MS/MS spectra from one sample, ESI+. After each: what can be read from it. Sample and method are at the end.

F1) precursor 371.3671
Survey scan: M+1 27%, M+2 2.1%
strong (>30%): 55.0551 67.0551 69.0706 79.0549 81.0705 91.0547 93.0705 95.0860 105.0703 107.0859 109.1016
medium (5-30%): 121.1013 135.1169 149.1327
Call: Ion formula C27H47+; adduct and structure open. tR 8.1 min. CE 60.
Fragment ions: 149.1327: C11H17+ | 135.1169: C10H15+ | 121.1013: C9H13+ | 109.1016: C8H13+ | 107.0859: C8H11+ | 105.0703: C8H9+ | 95.0860: C7H11+ | 93.0705: C7H9+ | 91.0547: C7H7+ | 81.0705: C6H9+ | 79.0549: C6H7+ | 69.0706: C5H9+ | 67.0551: C5H7+ | 55.0551: C4H7+

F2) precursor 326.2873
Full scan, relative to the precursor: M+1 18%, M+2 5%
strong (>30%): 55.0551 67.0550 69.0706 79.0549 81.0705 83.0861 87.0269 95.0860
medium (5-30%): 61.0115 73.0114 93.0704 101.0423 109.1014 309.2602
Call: C20H40NS+; most likely C20H39NS as [M+H]+. No structure assigned. tR 8.1 min. CE 60.
Chance of each structure for C20H39NS [M+H]+: CCCCCCCCC=CCCCCCCCC1NCCS1 (in silico), p=0.16 | none of these, p=0.84
Fragment ions: 109.1014: C8H13+ | 101.0423: C5H9S+ | 95.0860: C7H11+ | 93.0704: C7H9+ | 87.0269: C4H7S+ | 83.0861: C6H11+ | 81.0705: C6H9+ | 79.0549: C6H7+ | 73.0114: C3H5S+ | 69.0706: C5H9+ | 67.0550: C5H7+ | 61.0115: C2H5S+ | 55.0551: C4H7+

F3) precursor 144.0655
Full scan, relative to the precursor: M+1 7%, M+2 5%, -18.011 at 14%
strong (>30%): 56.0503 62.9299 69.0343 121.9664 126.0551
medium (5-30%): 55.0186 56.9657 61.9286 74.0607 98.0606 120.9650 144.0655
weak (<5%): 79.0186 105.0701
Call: Ion formula C6H10NO3+; adduct and structure open. tR 8.2 min. CE 60.
Fragment ions: 144.0655: C6H10NO3+ (precursor) | 126.0551: C6H8NO2+ | 98.0606: C5H8NO+ | 74.0607: C3H8NO+ | 69.0343: C4H5O+ | 56.0503: C3H6N+ | 55.0186: C3H3O+

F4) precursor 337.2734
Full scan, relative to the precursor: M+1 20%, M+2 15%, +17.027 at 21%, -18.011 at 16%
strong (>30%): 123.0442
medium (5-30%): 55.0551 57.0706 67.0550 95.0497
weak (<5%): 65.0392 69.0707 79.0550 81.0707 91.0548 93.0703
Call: C21H37O3+; most likely C21H36O3 as [M+H]+. No structure assigned. tR 8.2 min. CE 60.
Fragment ions: 123.0442: C7H7O2+ | 95.0497: C6H7O+ | 67.0550: C5H7+ | 57.0706: C4H9+ | 55.0551: C4H7+

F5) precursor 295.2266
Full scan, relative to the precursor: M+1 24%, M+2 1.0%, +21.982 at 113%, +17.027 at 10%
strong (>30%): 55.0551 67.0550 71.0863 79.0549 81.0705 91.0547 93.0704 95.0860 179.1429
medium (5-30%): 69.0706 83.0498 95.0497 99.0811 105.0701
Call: C18H31O3+; most likely C18H30O3 as [M+H]+. No structure assigned. tR 8.4 min. CE 60.
Fragment ions: 179.1429: C12H19O+ | 105.0701: C8H9+ | 99.0811: C6H11O+ | 95.0860: C7H11+ | 95.0497: C6H7O+ | 93.0704: C7H9+ | 91.0547: C7H7+ | 83.0498: C5H7O+ | 81.0705: C6H9+ | 79.0549: C6H7+ | 71.0863: C5H11+ | 69.0706: C5H9+ | 67.0550: C5H7+ | 55.0551: C4H7+

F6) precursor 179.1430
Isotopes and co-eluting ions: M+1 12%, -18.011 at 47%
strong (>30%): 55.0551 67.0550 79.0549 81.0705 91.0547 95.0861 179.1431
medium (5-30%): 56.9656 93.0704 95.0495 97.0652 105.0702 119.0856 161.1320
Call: Ion formula C12H19O+; adduct and structure open. Co-elutes with F5, which gives this ion as a fragment: possibly formed in the source. tR 8.4 min. CE 60.
Fragment ions: 179.1431: C12H19O+ (precursor) | 119.0856: C9H11+ | 105.0702: C8H9+ | 97.0652: C6H9O+ | 95.0861: C7H11+ | 95.0495: C6H7O+ | 93.0704: C7H9+ | 91.0547: C7H7+ | 81.0705: C6H9+ | 79.0549: C6H7+ | 67.0550: C5H7+ | 55.0551: C4H7+

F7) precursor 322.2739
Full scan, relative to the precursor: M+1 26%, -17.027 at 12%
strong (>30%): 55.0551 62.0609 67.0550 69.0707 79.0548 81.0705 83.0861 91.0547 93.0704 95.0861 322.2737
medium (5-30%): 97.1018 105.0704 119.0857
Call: Ion formula C20H36NO2+; adduct and structure open. tR 8.6 min. CE 60.
Fragment ions: 322.2737: C20H36NO2+ (precursor) | 119.0857: C9H11+ | 105.0704: C8H9+ | 97.1018: C7H13+ | 95.0861: C7H11+ | 93.0704: C7H9+ | 91.0547: C7H7+ | 83.0861: C6H11+ | 81.0705: C6H9+ | 79.0548: C6H7+ | 69.0707: C5H9+ | 67.0550: C5H7+ | 62.0609: C2H8NO+ | 55.0551: C4H7+

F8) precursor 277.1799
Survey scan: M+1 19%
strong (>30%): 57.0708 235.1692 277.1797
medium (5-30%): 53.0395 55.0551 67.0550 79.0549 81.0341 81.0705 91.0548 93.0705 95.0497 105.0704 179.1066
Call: Ion formula C17H25O3+; adduct and structure open. tR 8.6 min. CE 60.
Fragment ions: 277.1797: C17H25O3+ (precursor) | 179.1066: C11H15O2+ | 105.0704: C8H9+ | 95.0497: C6H7O+ | 93.0705: C7H9+ | 91.0548: C7H7+ | 81.0705: C6H9+ | 81.0341: C5H5O+ | 79.0549: C6H7+ | 67.0550: C5H7+ | 57.0708: C4H9+ | 55.0551: C4H7+ | 53.0395: C4H5+

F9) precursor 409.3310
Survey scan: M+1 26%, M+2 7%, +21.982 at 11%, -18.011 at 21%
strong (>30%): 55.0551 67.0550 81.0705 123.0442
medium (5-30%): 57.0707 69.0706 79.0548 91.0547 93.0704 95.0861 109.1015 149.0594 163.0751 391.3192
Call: C25H45O4+; most likely C25H44O4 as [M+H]+. No structure assigned. Likely class: Fatty Acyls. tR 8.9 min. CE 60.
Fragment ions: 163.0751: C10H11O2+ | 149.0594: C9H9O2+ | 123.0442: C7H7O2+ | 109.1015: C8H13+ | 95.0861: C7H11+ | 93.0704: C7H9+ | 91.0547: C7H7+ | 81.0705: C6H9+ | 79.0548: C6H7+ | 69.0706: C5H9+ | 67.0550: C5H7+ | 57.0707: C4H9+ | 55.0551: C4H7+

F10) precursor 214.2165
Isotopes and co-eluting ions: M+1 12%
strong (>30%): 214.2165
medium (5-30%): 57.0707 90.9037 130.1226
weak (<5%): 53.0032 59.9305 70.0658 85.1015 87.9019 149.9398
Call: C13H28NO+; most likely C13H27NO as [M+H]+. No structure assigned. tR 8.9 min. CE 60.
Chance of each structure for C13H27NO [M+H]+: N-hexylheptanamide, CCCCCCNC(=O)CCCCCC, p=0.14 | none of these, p=0.86
Fragment ions: 214.2165: C13H28NO+ (precursor) | 130.1226: C7H16NO+ | 85.1015: C6H13+ | 70.0658: C4H8N+ | 57.0707: C4H9+

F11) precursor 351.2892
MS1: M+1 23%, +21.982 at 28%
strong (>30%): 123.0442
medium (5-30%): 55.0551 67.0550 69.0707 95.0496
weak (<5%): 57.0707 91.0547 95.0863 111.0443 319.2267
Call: C22H39O3+; most likely C22H38O3 as [M+H]+. No structure assigned. Likely class: Fatty Acyls. tR 8.9 min. CE 60.
Chance of each structure for C22H38O3 [M+H]+: 5-(15-hydroxyhexadecyl)benzene-1,3-diol, CC(O)CCCCCCCCCCCCCCc1cc(O)cc(O)c1, p=0.19 | CCCCCCCCCCCCCCC(O)Cc1cc(O)cc(O)c1 (in silico), p=0.10 | none of these, p=0.71
Fragment ions: 123.0442: C7H7O2+ | 95.0496: C6H7O+ | 69.0707: C5H9+ | 67.0550: C5H7+ | 57.0707: C4H9+ | 55.0551: C4H7+

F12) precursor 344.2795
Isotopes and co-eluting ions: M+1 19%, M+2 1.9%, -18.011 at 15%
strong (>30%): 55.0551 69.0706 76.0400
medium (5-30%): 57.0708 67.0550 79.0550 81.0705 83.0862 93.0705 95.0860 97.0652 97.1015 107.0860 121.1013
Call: Ion formula C19H38NO4+; adduct and structure open. Likely class: Carboxylic acids and derivatives. tR 9.0 min. CE 60.
Fragment ions: 121.1013: C9H13+ | 107.0860: C8H11+ | 97.1015: C7H13+ | 97.0652: C6H9O+ | 95.0860: C7H11+ | 93.0705: C7H9+ | 83.0862: C6H11+ | 81.0705: C6H9+ | 79.0550: C6H7+ | 76.0400: C2H6NO2+ | 69.0706: C5H9+ | 67.0550: C5H7+ | 57.0708: C4H9+ | 55.0551: C4H7+

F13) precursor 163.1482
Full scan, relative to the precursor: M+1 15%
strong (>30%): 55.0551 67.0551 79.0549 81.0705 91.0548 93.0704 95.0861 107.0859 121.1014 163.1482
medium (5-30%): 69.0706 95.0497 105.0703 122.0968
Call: Ion formula C12H19+; adduct and structure open. tR 9.2 min. CE 60.
Fragment ions: 163.1482: C12H19+ (precursor) | 121.1014: C9H13+ | 107.0859: C8H11+ | 105.0703: C8H9+ | 95.0861: C7H11+ | 93.0704: C7H9+ | 91.0548: C7H7+ | 81.0705: C6H9+ | 79.0549: C6H7+ | 69.0706: C5H9+ | 67.0551: C5H7+ | 55.0551: C4H7+

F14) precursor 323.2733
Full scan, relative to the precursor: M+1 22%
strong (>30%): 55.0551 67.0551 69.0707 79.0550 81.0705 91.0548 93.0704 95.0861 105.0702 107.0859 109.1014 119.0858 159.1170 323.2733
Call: Ion formula C24H35+; adduct and structure open. Another ion of the same compound would help confirm this. tR 9.2 min. CE 60.
Fragment ions: 323.2733: C24H35+ (precursor) | 159.1170: C12H15+ | 119.0858: C9H11+ | 109.1014: C8H13+ | 107.0859: C8H11+ | 105.0702: C8H9+ | 95.0861: C7H11+ | 93.0704: C7H9+ | 91.0548: C7H7+ | 81.0705: C6H9+ | 79.0550: C6H7+ | 69.0707: C5H9+ | 67.0551: C5H7+ | 55.0551: C4H7+

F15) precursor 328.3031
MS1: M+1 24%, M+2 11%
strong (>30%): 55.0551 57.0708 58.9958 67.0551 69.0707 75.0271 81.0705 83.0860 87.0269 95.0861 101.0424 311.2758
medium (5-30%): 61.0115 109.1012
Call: Ion formula C20H42NS+; adduct and structure open. tR 9.2 min. CE 60.
Fragment ions: 109.1012: C8H13+ | 101.0424: C5H9S+ | 95.0861: C7H11+ | 87.0269: C4H7S+ | 83.0860: C6H11+ | 81.0705: C6H9+ | 75.0271: C3H7S+ | 69.0707: C5H9+ | 67.0551: C5H7+ | 61.0115: C2H5S+ | 58.9958: C2H3S+ | 57.0708: C4H9+ | 55.0551: C4H7+

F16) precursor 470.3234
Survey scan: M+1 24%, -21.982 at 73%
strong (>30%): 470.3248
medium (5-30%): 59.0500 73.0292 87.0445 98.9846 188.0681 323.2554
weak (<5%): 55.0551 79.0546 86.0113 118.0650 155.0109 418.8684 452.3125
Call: C27H45NNaO4+; most likely C27H45NO4 as [M+Na]+. No structure assigned. Likely class: Carboxylic acids and derivatives. Another ion of the same compound would help confirm this. tR 9.3 min. CE 60.
Fragment ions: 470.3248: C27H45NNaO4+ (precursor) | 188.0681: C9H11NNaO2+ | 118.0650: C8H8N+ | 87.0445: C4H7O2+ | 79.0546: C6H7+ | 73.0292: C3H5O2+ | 59.0500: C3H7O+ | 55.0551: C4H7+

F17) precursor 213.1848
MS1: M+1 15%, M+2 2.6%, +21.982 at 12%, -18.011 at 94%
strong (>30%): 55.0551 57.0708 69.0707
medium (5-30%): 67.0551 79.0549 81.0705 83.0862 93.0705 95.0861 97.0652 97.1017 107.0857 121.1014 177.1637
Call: Ion formula C13H25O2+; adduct and structure open. tR 9.3 min. CE 60.
Fragment ions: 177.1637: C13H21+ | 107.0857: C8H11+ | 97.1017: C7H13+ | 97.0652: C6H9O+ | 95.0861: C7H11+ | 93.0705: C7H9+ | 83.0862: C6H11+ | 81.0705: C6H9+ | 79.0549: C6H7+ | 69.0707: C5H9+ | 67.0551: C5H7+ | 57.0708: C4H9+ | 55.0551: C4H7+

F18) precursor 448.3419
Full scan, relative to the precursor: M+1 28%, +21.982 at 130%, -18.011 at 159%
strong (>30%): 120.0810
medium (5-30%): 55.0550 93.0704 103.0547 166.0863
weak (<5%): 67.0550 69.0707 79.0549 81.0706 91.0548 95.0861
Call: Ion formula C27H46NO4+; adduct and structure open. Likely class: Carboxylic acids and derivatives. tR 9.3 min. CE 60.
Fragment ions: 166.0863: C9H12NO2+ | 120.0810: C8H10N+ | 103.0547: C8H7+ | 93.0704: C7H9+ | 79.0549: C6H7+ | 55.0550: C4H7+

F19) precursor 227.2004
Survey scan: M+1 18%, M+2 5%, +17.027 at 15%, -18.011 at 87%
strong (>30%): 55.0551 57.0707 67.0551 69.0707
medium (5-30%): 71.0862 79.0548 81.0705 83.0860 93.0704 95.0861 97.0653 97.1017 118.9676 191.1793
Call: Ion formula C14H27O2+; adduct and structure open. Likely class: Fatty Acyls. tR 9.4 min. CE 60.
Fragment ions: 191.1793: C14H23+ | 97.1017: C7H13+ | 97.0653: C6H9O+ | 95.0861: C7H11+ | 93.0704: C7H9+ | 83.0860: C6H11+ | 81.0705: C6H9+ | 79.0548: C6H7+ | 71.0862: C5H11+ | 69.0707: C5H9+ | 67.0551: C5H7+ | 57.0707: C4H9+ | 55.0551: C4H7+

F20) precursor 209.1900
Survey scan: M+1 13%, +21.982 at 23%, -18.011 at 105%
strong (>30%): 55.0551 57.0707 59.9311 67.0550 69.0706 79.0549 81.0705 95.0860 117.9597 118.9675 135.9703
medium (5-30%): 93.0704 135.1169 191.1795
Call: Ion formula C14H25O+; adduct and structure open. tR 9.4 min. CE 60.
Fragment ions: 191.1795: C14H23+ | 135.1169: C10H15+ | 95.0860: C7H11+ | 93.0704: C7H9+ | 81.0705: C6H9+ | 79.0549: C6H7+ | 69.0706: C5H9+ | 67.0550: C5H7+ | 57.0707: C4H9+ | 55.0551: C4H7+

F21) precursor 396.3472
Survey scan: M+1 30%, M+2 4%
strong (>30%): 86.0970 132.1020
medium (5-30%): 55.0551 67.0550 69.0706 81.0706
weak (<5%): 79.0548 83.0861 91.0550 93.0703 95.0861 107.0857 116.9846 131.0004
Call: C24H46NO3+; most likely C24H45NO3 as [M+H]+. No structure assigned. Likely class: Carboxylic acids and derivatives. tR 9.4 min. CE 60.
Fragment ions: 132.1020: C6H14NO2+ | 86.0970: C5H12N+ | 81.0706: C6H9+ | 79.0548: C6H7+ | 69.0706: C5H9+ | 67.0550: C5H7+ | 55.0551: C4H7+

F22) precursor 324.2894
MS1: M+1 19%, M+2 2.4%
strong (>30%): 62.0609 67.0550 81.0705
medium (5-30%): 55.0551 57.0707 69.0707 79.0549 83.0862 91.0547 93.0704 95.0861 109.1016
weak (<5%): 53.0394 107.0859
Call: [M+H]+ of NAE 18:2, C20H37NO2. tR 9.4 min. CE 60.
Fragment ions: 109.1016: C8H13+ | 107.0859: C8H11+ | 95.0861: C7H11+ | 93.0704: C7H9+ | 91.0547: C7H7+ | 83.0862: C6H11+ | 81.0705: C6H9+ | 79.0549: C6H7+ | 69.0707: C5H9+ | 67.0550: C5H7+ | 62.0609: C2H8NO+ | 57.0707: C4H9+ | 55.0551: C4H7+ | 53.0394: C4H5+

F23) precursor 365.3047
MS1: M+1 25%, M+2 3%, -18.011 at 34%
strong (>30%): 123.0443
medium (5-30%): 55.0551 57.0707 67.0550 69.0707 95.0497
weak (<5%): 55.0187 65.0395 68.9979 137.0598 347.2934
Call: C23H41O3+; most likely C23H40O3 as [M+H]+. No structure assigned. Likely class: Fatty Acyls. tR 9.5 min. CE 60.
Fragment ions: 123.0443: C7H7O2+ | 95.0497: C6H7O+ | 69.0707: C5H9+ | 67.0550: C5H7+ | 57.0707: C4H9+ | 55.0551: C4H7+

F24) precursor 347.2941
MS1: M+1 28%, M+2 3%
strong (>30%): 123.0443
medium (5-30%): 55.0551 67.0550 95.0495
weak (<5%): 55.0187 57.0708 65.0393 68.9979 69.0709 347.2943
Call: Ion formula C23H39O2+; adduct and structure open. tR 9.5 min. CE 60.
Chance of each structure for C23H38O2 [M+H]+: 2-heptadecylcyclohexa-2,5-diene-1,4-dione, CCCCCCCCCCCCCCCCCC1=CC(=O)C=CC1=O, p=0.28 | 4-[(Z)-heptadec-10-enyl]benzene-1,2-diol, CCCCCCC=CCCCCCCCCCc1ccc(O)c(O)c1, p=0.09 | heptadecenylresorcinol, CCCCCCCCCCCCCCCC=Cc1c(O)cccc1O, p=0.03 | none of these, p=0.60
Fragment ions: 347.2943: C23H39O2+ (precursor) | 123.0443: C7H7O2+ | 95.0495: C6H7O+ | 69.0709: C5H9+ | 67.0550: C5H7+ | 57.0708: C4H9+ | 55.0551: C4H7+

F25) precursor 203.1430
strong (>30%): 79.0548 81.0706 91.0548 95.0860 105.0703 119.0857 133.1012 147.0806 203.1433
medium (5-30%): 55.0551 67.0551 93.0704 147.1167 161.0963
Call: Ion formula C14H19O+; adduct and structure open. tR 9.5 min. CE 60.
Chance of each structure for C14H20O2 [M+H-H2O]+: 2,2,5,7,8-Pentamethyl-6-chromanol, Cc1c(C)c2c(c(C)c1O)CCC(C)(C)O2, p=0.08 | (2,2,4,7-tetramethyl-3,4-dihydrochromen-6-yl)methanol, Cc1cc2c(cc1CO)C(C)CC(C)(C)O2, p=0.06 | Cc1c(CO)c(O)cc2c1CCCC2(C)C, p=0.04 | none of these, p=0.82
Fragment ions: 203.1433: C14H19O+ (precursor) | 161.0963: C11H13O+ | 147.1167: C11H15+ | 147.0806: C10H11O+ | 133.1012: C10H13+ | 119.0857: C9H11+ | 105.0703: C8H9+ | 95.0860: C7H11+ | 93.0704: C7H9+ | 91.0548: C7H7+ | 81.0706: C6H9+ | 79.0548: C6H7+ | 67.0551: C5H7+ | 55.0551: C4H7+

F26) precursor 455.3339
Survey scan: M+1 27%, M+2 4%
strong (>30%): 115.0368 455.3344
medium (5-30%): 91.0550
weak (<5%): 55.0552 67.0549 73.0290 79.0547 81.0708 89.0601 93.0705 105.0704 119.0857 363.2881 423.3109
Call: C24H48NaO6+; most likely C24H48O6 as [M+Na]+. No structure assigned. tR 9.7 min. CE 60.
Fragment ions: 455.3344: C24H48NaO6+ (precursor) | 363.2881: C21H40NaO3+ | 115.0368: C3H8NaO3+ | 105.0704: C8H9+ | 93.0705: C7H9+ | 91.0550: C7H7+ | 81.0708: C6H9+ | 79.0547: C6H7+ | 67.0549: C5H7+

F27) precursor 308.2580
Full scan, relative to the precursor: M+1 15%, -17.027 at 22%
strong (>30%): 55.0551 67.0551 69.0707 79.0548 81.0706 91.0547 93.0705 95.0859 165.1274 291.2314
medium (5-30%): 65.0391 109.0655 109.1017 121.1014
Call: Ion formula C19H34NO2+; adduct and structure open. tR 9.7 min. CE 60.
Fragment ions: 165.1274: C11H17O+ | 121.1014: C9H13+ | 109.1017: C8H13+ | 109.0655: C7H9O+ | 95.0859: C7H11+ | 93.0705: C7H9+ | 91.0547: C7H7+ | 81.0706: C6H9+ | 79.0548: C6H7+ | 69.0707: C5H9+ | 67.0551: C5H7+ | 65.0391: C5H5+ | 55.0551: C4H7+

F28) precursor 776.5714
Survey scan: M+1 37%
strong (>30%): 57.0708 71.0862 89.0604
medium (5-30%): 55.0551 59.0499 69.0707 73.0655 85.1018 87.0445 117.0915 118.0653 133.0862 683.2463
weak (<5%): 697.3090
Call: C38H82NO14+; most likely C38H78O14 as [M+NH4]+. No structure assigned. Likely class: Organooxygen compounds. tR 9.7 min. CE 60.
Chance of each structure for C38H78O14 [M+NH4]+: CCCCCCCCCCCCOCCOCCOCCOCCOCCOCCOCCOCCOCCOCCOCCOCCOCCO, p=0.47 | none of these, p=0.53
Fragment ions: 133.0862: C6H13O3+ | 117.0915: C6H13O2+ | 89.0604: C4H9O2+ | 87.0445: C4H7O2+ | 85.1018: C6H13+ | 73.0655: C4H9O+ | 71.0862: C5H11+ | 69.0707: C5H9+ | 59.0499: C3H7O+ | 57.0708: C4H9+ | 55.0551: C4H7+

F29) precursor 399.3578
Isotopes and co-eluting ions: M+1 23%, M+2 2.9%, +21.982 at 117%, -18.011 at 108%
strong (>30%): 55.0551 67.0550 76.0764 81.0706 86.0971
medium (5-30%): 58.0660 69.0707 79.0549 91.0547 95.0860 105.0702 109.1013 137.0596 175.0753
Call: Best ion formula, uncertain: C23H47N2O3+. tR 9.7 min. CE 60.
Fragment ions: 137.0596: C8H9O2+ | 109.1013: C8H13+ | 105.0702: C8H9+ | 95.0860: C7H11+ | 91.0547: C7H7+ | 86.0971: C5H12N+ | 81.0706: C6H9+ | 79.0549: C6H7+ | 76.0764: C3H10NO+ | 69.0707: C5H9+ | 67.0550: C5H7+ | 58.0660: C3H8N+ | 55.0551: C4H7+

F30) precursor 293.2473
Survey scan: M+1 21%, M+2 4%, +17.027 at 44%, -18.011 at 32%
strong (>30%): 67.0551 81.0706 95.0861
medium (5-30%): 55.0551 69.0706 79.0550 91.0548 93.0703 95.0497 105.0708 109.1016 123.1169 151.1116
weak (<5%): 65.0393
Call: Ion formula C19H33O2+; adduct and structure open. Likely class: Fatty Acyls. tR 9.8 min. CE 60.
Fragment ions: 151.1116: C10H15O+ | 123.1169: C9H15+ | 109.1016: C8H13+ | 105.0708: C8H9+ | 95.0861: C7H11+ | 95.0497: C6H7O+ | 93.0703: C7H9+ | 91.0548: C7H7+ | 81.0706: C6H9+ | 79.0550: C6H7+ | 69.0706: C5H9+ | 67.0551: C5H7+ | 65.0393: C5H5+ | 55.0551: C4H7+

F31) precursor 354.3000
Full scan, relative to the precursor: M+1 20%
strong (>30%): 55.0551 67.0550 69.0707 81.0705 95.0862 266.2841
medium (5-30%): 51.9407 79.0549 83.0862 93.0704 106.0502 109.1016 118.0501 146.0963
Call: C21H40NO3+; most likely C21H39NO3 as [M+H]+. No structure assigned. tR 9.8 min. CE 60.
Chance of each structure for C21H39NO3 [M+H]+: CCCCCC=CCC=CCCCCCCCCNC(=O)C(O)CO (in silico), p=0.19 | none of these, p=0.81
Fragment ions: 146.0963: C10H12N+ | 118.0501: C4H8NO3+ | 109.1016: C8H13+ | 106.0502: C3H8NO3+ | 95.0862: C7H11+ | 93.0704: C7H9+ | 83.0862: C6H11+ | 81.0705: C6H9+ | 79.0549: C6H7+ | 69.0707: C5H9+ | 67.0550: C5H7+ | 55.0551: C4H7+

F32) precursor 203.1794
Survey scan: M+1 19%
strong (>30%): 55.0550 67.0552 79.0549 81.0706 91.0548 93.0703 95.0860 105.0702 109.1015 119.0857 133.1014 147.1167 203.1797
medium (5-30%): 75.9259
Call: Ion formula C15H23+; adduct and structure open. tR 9.9 min. CE 60.
Fragment ions: 203.1797: C15H23+ (precursor) | 147.1167: C11H15+ | 133.1014: C10H13+ | 119.0857: C9H11+ | 109.1015: C8H13+ | 105.0702: C8H9+ | 95.0860: C7H11+ | 93.0703: C7H9+ | 91.0548: C7H7+ | 81.0706: C6H9+ | 79.0549: C6H7+ | 67.0552: C5H7+ | 55.0550: C4H7+

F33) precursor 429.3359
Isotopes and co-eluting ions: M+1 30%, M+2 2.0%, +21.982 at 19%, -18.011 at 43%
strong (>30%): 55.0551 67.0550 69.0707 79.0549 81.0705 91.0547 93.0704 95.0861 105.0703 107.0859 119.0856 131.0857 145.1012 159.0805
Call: C28H45O3+; most likely C28H44O3 as [M+H]+. No structure assigned. Likely class: Steroids and steroid derivatives. tR 9.9 min. CE 60.
Chance of each structure for C28H44O3 [M+H]+: Ergosterol peroxide, CC(C)C(C)C=CC(C)C1CCC2C1(C)CCC1C23C=CC2(CC(O)CCC12C)OO3, p=0.30 | CC(C)CCCC(C)C1CCC2C3CC(=O)C4=CC5OCOC5CC4(C)C3CCC12C, p=0.06 | CC(=O)OC1CCC2=C(C1)C(=O)CC1C2CCC2(C)C(C(C)CCCC(C)C)CCC12, p=0.06 | none of these, p=0.58
Fragment ions: 159.0805: C11H11O+ | 145.1012: C11H13+ | 131.0857: C10H11+ | 119.0856: C9H11+ | 107.0859: C8H11+ | 105.0703: C8H9+ | 95.0861: C7H11+ | 93.0704: C7H9+ | 91.0547: C7H7+ | 81.0705: C6H9+ | 79.0549: C6H7+ | 69.0707: C5H9+ | 67.0550: C5H7+ | 55.0551: C4H7+

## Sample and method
Sample origin: Rattus norvegicus
Mass spectrometer: Thermo Q Exactive Orbitrap
Dose: 0.315 g/kg body weight
Time: 2 weeks
Health: CCl4-induced liver fibrosis
Treatment: Rhododendron molle extract
Material: feces
Sample metadata: sample source: RM
Project: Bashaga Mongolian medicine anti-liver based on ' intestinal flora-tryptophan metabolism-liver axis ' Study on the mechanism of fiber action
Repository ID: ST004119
